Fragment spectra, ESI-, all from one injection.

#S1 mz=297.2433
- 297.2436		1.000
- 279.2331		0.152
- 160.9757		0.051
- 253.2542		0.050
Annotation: The ion is C18H33O3-. Likely class: Fatty Acyls. It comes off at 7.2 min. Energy setting: 30.
Peaks: 297.2436: precursor; 279.2331: C18H31O2- (loss of H2O); 253.2542: C17H33O- (loss of CO2)

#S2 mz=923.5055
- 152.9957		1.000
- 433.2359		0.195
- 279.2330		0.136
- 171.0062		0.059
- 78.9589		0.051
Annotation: C45H82O15P2, [M-H]-: *OCC(O)COP(=O)(O)OCC(O)COP(=O)(O)OCC(O)CO* with * = 2 chains, 36:4 in total or an isomer (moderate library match). It comes off at 7.7 min. Energy setting: 30.
Peaks: 279.2330: C18H31O2-; 171.0062: C3H8O6P-; 152.9957: C3H6O5P-; 78.9589: O3P-

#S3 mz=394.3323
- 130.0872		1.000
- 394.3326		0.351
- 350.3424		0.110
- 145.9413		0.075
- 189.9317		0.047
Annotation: Likely formula C24H45NO3 ([M-H]-, ion C24H44NO3-). Likely class: Carboxylic acids and derivatives. It comes off at 7.1 min. Energy setting: 30.
Peaks: 394.3326: precursor; 350.3424: C23H44NO- (loss of CO2); 130.0872: C6H12NO2-

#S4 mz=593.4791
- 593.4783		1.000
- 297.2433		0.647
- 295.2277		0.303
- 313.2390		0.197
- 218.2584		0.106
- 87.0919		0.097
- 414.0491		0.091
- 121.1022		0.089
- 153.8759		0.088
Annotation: The ion is C36H65O6-. Likely class: Fatty Acyls. It comes off at 7.3 min. Energy setting: 30.
Peaks: 593.4783: precursor; 313.2390: C18H33O4-; 297.2433: C18H33O3-; 295.2277: C18H31O3-; 121.1022: C9H13-

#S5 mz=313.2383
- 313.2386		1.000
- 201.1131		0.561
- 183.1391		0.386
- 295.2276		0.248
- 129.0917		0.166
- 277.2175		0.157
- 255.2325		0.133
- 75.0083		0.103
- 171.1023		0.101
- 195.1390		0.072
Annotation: The ion is C18H33O4-. Likely class: Fatty Acyls. It comes off at 7.3 min. Energy setting: 30.
Peaks: 313.2386: precursor; 295.2276: C18H31O3- (loss of H2O); 277.2175: C18H29O2- (loss of 2 H2O); 255.2325: C16H31O2- (loss of C2H2O2); 201.1131: C10H17O4-; 195.1390: C12H19O2-; 183.1391: C11H19O2-; 171.1023: C9H15O3-; 129.0917: C7H13O2-; 75.0083: C2H3O3-

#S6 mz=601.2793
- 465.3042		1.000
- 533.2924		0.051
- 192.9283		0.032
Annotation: No confident match or formula. It comes off at 7.1 min. Energy setting: 30.

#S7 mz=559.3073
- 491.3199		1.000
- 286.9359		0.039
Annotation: Unknown. It comes off at 7.5 min. Energy setting: 30.

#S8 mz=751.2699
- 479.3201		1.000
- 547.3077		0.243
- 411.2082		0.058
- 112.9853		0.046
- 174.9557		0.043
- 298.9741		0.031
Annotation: Unassigned. It comes off at 7.3 min. Energy setting: 30.

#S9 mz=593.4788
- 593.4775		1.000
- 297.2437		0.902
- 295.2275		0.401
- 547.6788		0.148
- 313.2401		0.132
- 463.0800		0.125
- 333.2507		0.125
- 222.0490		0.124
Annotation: The ion is C36H65O6-. Likely class: Fatty Acyls. It comes off at 7.6 min. Energy setting: 30.
Peaks: 593.4775: precursor; 313.2401: C18H33O4-; 297.2437: C18H33O3-; 295.2275: C18H31O3-

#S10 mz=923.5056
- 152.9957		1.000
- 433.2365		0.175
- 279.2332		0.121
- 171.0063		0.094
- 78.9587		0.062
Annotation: DLCL 36:4, CCCCCC=CC=CCCCCCCCCC(=O)OCC(O)COP(=O)(O)OCC(O)COP(=O)(O)OCC(O)COC(=O)CCCCCCCCC=CC=CCCCCC or a close isomer (C45H82O15P2, [M-H]-). Likely class: Glycerophospholipids. It comes off at 7.6 min. Energy setting: 30.
Ranked candidates for C45H82O15P2 [M-H]-: DLCL 36:4, CCCCCC=CC=CCCCCCCCCC(=O)OCC(O)COP(=O)(O)OCC(O)COP(=O)(O)OCC(O)COC(=O)CCCCCCCCC=CC=CCCCCC: 0.41; not listed: 0.59
Peaks: 279.2332: C18H31O2-; 171.0063: C3H8O6P-; 152.9957: C3H6O5P-; 78.9587: O3P-

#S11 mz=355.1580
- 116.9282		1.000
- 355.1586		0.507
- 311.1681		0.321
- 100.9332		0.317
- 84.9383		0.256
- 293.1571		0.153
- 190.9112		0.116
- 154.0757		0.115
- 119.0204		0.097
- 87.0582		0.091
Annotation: No confident match or formula. It comes off at 7.1 min. Energy setting: 30.

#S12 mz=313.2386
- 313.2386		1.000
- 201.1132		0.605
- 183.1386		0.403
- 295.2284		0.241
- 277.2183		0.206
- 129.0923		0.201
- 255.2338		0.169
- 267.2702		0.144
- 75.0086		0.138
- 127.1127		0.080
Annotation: The ion is C18H33O4-. Likely class: Fatty Acyls. It comes off at 7.7 min. Energy setting: 30.
Peaks: 313.2386: precursor; 295.2284: C18H31O3- (loss of H2O); 277.2183: C18H29O2- (loss of 2 H2O); 255.2338: C16H31O2- (loss of C2H2O2); 201.1132: C10H17O4-; 183.1386: C11H19O2-; 129.0923: C7H13O2-; 127.1127: C8H15O-; 75.0086: C2H3O3-

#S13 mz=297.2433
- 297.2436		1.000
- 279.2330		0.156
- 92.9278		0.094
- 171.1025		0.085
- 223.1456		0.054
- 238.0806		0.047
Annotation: The ion is C18H33O3-. Likely class: Fatty Acyls. It comes off at 7.7 min. Energy setting: 30.
Peaks: 297.2436: precursor; 279.2330: C18H31O2- (loss of H2O); 171.1025: C9H15O3-

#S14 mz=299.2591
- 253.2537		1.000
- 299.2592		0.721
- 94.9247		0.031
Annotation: The ion is C18H35O3-. Likely class: Fatty Acyls. It comes off at 6.8 min. Energy setting: 30.
Peaks: 299.2592: precursor; 253.2537: C17H33O- (loss of CH2O2)

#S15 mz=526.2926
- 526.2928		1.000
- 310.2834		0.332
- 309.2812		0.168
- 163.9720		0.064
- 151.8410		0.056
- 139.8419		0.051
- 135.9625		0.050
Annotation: No confident match or formula. It comes off at 6.8 min. Energy setting: 30.

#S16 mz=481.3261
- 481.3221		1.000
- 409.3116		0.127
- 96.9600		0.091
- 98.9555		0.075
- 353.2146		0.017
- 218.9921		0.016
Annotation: Unassigned. It comes off at 7.4 min. Energy setting: 30.

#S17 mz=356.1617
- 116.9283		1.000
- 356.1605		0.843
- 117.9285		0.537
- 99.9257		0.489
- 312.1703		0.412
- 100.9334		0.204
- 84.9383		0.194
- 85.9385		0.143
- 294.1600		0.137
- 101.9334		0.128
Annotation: Not annotated. It comes off at 7.0 min. Energy setting: 30.

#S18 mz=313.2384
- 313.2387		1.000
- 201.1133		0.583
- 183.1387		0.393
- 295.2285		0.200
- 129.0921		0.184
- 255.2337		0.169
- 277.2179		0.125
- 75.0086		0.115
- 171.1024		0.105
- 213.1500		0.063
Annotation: The ion is C18H33O4-. Likely class: Fatty Acyls. May be an in-source fragment. It comes off at 6.8 min. Energy setting: 30.
Peaks: 313.2387: precursor; 295.2285: C18H31O3- (loss of H2O); 277.2179: C18H29O2- (loss of 2 H2O); 255.2337: C16H31O2- (loss of C2H2O2); 213.1500: C12H21O3-; 201.1133: C10H17O4-; 183.1387: C11H19O2-; 171.1024: C9H15O3-; 129.0921: C7H13O2-; 75.0086: C2H3O3-

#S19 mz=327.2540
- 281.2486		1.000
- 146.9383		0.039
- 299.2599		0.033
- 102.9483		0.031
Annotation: The ion is C19H35O4-. Likely class: Fatty Acyls. It comes off at 7.3 min. Energy setting: 30.
Peaks: 281.2486: C18H33O2- (loss of CH2O2)

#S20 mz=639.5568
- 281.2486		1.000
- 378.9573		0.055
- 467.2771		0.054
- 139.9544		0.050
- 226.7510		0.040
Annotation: The ion is C39H75O6-. Likely class: Glycerolipids. It comes off at 7.5 min. Energy setting: 30.
Peaks: 281.2486: C18H33O2-

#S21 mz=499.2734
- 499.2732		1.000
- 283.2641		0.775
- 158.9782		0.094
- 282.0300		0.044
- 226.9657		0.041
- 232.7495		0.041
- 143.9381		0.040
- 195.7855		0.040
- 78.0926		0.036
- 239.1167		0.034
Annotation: No annotation. It comes off at 7.3 min. Energy setting: 30.

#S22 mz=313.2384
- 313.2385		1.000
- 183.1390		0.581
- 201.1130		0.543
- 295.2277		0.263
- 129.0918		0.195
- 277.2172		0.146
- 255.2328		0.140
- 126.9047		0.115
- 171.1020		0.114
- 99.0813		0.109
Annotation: The ion is C18H33O4-. Likely class: Fatty Acyls. It comes off at 6.9 min. Energy setting: 30.
Peaks: 313.2385: precursor; 295.2277: C18H31O3- (loss of H2O); 277.2172: C18H29O2- (loss of 2 H2O); 255.2328: C16H31O2- (loss of C2H2O2); 201.1130: C10H17O4-; 183.1390: C11H19O2-; 171.1020: C9H15O3-; 129.0918: C7H13O2-; 99.0813: C6H11O-

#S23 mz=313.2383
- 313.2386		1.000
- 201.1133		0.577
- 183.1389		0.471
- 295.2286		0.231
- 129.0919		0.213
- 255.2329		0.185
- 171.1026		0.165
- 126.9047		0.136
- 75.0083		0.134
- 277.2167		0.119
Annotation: Likely formula C18H34O4 ([M-H]-, ion C18H33O4-). Likely class: Fatty Acyls. It comes off at 7.1 min. Energy setting: 30.
Peaks: 313.2386: precursor; 295.2286: C18H31O3- (loss of H2O); 277.2167: C18H29O2- (loss of 2 H2O); 255.2329: C16H31O2- (loss of C2H2O2); 201.1133: C10H17O4-; 183.1389: C11H19O2-; 171.1026: C9H15O3-; 129.0919: C7H13O2-; 75.0083: C2H3O3-

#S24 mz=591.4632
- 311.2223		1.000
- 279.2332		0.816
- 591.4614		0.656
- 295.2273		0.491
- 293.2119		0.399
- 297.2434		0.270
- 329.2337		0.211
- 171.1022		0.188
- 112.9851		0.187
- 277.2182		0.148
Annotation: The ion is C36H63O6-. Likely class: Fatty Acyls. It comes off at 7.6 min. Energy setting: 30.
Peaks: 591.4614: precursor; 329.2337: C18H33O5-; 311.2223: C18H31O4-; 297.2434: C18H33O3-; 295.2273: C18H31O3-; 293.2119: C18H29O3-; 279.2332: C18H31O2-; 277.2182: C18H29O2-; 171.1022: C9H15O3-

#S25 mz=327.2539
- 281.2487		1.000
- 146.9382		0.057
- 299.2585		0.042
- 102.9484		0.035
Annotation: The ion is C19H35O4-. Likely class: Fatty Acyls. It comes off at 7.4 min. Energy setting: 30.
Peaks: 299.2585: C18H35O3- (loss of CO); 281.2487: C18H33O2- (loss of CH2O2)

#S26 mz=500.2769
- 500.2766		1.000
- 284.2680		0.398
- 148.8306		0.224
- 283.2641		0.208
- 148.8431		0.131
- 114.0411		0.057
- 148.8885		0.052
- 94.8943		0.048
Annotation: Not annotated. It comes off at 7.0 min. Energy setting: 30.

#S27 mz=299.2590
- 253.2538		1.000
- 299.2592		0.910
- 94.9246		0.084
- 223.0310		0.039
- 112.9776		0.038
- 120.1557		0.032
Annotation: The ion is C18H35O3-. Likely class: Fatty Acyls. It comes off at 7.0 min. Energy setting: 30.
Peaks: 299.2592: precursor; 253.2538: C17H33O- (loss of CH2O2)

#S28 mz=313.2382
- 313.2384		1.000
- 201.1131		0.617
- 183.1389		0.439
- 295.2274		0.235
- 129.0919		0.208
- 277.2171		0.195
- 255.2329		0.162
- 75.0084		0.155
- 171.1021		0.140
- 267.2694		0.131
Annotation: The ion is C18H33O4-. Likely class: Fatty Acyls. It comes off at 7.5 min. Energy setting: 30.
Peaks: 313.2384: precursor; 295.2274: C18H31O3- (loss of H2O); 277.2171: C18H29O2- (loss of 2 H2O); 255.2329: C16H31O2- (loss of C2H2O2); 201.1131: C10H17O4-; 183.1389: C11H19O2-; 171.1021: C9H15O3-; 129.0919: C7H13O2-; 75.0084: C2H3O3-

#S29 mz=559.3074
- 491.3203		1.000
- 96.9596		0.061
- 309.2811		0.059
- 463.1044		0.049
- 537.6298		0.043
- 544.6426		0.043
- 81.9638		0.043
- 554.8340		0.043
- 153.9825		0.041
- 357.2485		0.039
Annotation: Not annotated. It comes off at 7.1 min. Energy setting: 30.

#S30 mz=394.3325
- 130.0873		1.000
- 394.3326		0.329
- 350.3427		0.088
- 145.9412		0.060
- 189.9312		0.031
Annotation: Likely formula C24H45NO3 ([M-H]-, ion C24H44NO3-). Likely class: Carboxylic acids and derivatives. It comes off at 7.0 min. Energy setting: 30.
Peaks: 394.3326: precursor; 350.3427: C23H44NO- (loss of CO2); 130.0873: C6H12NO2-

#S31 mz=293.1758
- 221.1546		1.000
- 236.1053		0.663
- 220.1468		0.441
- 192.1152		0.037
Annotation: Formula only (level 4): ion C17H25O4-; adduct uncertain. It comes off at 7.0 min. Energy setting: 30.
Peaks: 236.1053: C13H16O4-•; 221.1546: C14H21O2- (loss of C3H4O2); 220.1468: C14H20O2-•

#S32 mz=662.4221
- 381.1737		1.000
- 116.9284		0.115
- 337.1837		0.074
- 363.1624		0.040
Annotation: Not annotated. It comes off at 7.1 min. Energy setting: 30.

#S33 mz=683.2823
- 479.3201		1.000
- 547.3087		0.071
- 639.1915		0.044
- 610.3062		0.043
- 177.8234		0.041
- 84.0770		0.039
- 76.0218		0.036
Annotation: Not annotated. It comes off at 7.6 min. Energy setting: 30.

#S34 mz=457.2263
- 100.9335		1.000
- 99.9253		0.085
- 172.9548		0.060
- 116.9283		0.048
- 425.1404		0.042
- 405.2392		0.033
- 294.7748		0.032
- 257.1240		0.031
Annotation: Unassigned. It comes off at 7.4 min. Energy setting: 30.

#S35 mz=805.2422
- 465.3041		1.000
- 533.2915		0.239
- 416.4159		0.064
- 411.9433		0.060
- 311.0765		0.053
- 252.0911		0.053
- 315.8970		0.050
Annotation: No annotation. It comes off at 6.9 min. Energy setting: 30.

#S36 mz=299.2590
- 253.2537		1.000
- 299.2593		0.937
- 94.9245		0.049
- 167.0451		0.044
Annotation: The ion is C18H35O3-. Likely class: Fatty Acyls. It comes off at 7.2 min. Energy setting: 30.
Peaks: 299.2593: precursor; 253.2537: C17H33O- (loss of CH2O2)

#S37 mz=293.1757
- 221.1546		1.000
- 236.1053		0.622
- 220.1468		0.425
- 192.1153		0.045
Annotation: Likely formula C17H26O4 ([M-H]-, ion C17H25O4-). It comes off at 7.5 min. Energy setting: 30.
Ranked candidates for C17H26O4 [M-H]-: CC(C)(C)C1=CC(O)(CCC(=O)O)C=C(C(C)(C)C)C1=O: 0.36; CCOC(=O)C1=CC(O)(C(C)(C)C)C(=O)C(C(C)(C)C)=C1: 0.04; (3,5-ditert-butyl-4-hydroxyphenyl) 3-hydroxypropanoate, CC(C)(C)c1cc(OC(=O)CCO)cc(C(C)(C)C)c1O: 0.04; not listed: 0.56
Peaks: 236.1053: C13H16O4-•; 221.1546: C14H21O2- (loss of C3H4O2); 220.1468: C14H20O2-•

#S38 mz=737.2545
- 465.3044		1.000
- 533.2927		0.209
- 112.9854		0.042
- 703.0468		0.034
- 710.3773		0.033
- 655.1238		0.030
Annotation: Unknown. It comes off at 6.8 min. Energy setting: 30.

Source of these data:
Organism or sample type: Helicoverpa armigera
Instrument: Thermo Fusion Tribrid Orbitrap
Preparation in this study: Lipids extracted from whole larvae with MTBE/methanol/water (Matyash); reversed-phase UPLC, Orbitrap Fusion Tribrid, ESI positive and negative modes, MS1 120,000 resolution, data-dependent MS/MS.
Treatment: artificial diet (control)
Medium: artificial diet
Time: late response (48 h)
Method: negative mode
Material: whole larvae
Project: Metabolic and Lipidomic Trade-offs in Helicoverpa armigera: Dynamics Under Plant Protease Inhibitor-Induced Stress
